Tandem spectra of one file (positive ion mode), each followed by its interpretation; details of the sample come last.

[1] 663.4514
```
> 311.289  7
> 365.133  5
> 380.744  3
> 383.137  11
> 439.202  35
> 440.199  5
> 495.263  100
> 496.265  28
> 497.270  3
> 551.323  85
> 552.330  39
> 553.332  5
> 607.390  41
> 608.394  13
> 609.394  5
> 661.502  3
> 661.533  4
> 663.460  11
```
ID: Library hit: Tris(2,4-di-tert-butylphenyl)phosphate; C42H63O4P; [M+H]+; CC(C)(C)c1ccc(OP(=O)(Oc2ccc(C(C)(C)C)cc2C(C)(C)C)Oc2ccc(C(C)(C)C)cc2C(C)(C)C)c(C(C)(C)C)c1. Belongs to Organic acids and derivatives > Organic phosphoric acids and derivatives. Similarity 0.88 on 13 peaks. Retention time: 12.6 min.
Peak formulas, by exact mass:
- 607.390 C38H56O4P+ (C4H8 lost)
- 495.263 C30H40O4P+
- 439.202 C26H32O4P+

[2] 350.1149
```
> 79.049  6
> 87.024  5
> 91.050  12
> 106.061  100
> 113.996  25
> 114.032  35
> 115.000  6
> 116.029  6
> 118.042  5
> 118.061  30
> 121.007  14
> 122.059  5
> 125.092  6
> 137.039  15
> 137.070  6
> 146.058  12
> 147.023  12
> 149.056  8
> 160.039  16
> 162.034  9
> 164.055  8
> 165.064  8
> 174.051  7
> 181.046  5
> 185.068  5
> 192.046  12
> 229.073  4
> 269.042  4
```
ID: [M+H]+ of C16H19N3O4S: Ampicillin, CC1(C)SC2C(NC(=O)C(N)c3ccccc3)C(=O)N2C1C(=O)O, or an isomer much like it. Retention time: 3.1 min.
Ranked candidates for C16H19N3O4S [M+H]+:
- Ampicillin, CC1(C)SC2C(NC(=O)C(N)c3ccccc3)C(=O)N2C1C(=O)O: 96%
- none of these: 4%
Peak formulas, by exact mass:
- 174.051 C5H8N3O4+
- 160.039 C9H6NO2+
- 137.070 C7H9N2O+
- 122.059 C7H8NO+
- 121.007 C2H5N2O2S+
- 118.061 C3H8N3O2+
- 91.050 C2H7N2O2+

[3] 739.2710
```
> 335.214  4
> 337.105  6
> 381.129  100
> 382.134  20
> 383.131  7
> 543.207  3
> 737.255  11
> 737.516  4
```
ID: Ion formula C40H44NaO12+; adduct and structure open. Retention time: 6.2 min.
Peak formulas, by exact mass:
- 381.129 C20H22NaO6+

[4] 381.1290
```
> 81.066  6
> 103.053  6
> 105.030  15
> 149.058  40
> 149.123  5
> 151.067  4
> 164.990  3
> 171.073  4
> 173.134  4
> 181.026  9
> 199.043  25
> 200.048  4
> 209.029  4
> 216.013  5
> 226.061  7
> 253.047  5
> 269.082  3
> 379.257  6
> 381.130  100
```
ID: Ion formula C20H22NaO6+; adduct and structure open. Retention time: 6.4 min.
Ranked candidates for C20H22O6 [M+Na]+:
- Triethylene glycol dibenzoate, O=C(OCCOCCOCCOC(=O)c1ccccc1)c1ccccc1: 19%
- none of these: 81%
Peak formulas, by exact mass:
- 381.130 C20H22NaO6+ precursor
- 253.047 C13H10NaO4+
- 226.061 C14H10O3+•
- 181.026 C10H6NaO2+
- 149.058 C7H10NaO2+
- 105.030 C5H6NaO+
- 103.053 C8H7+

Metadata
Source: Homo sapiens
Acquired on: maXis
Study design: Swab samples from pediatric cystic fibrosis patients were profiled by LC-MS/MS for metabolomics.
Clinical group: pediatric cystic fibrosis
Method: maXis LC-MS/MS
Project: Pediatric CF samples
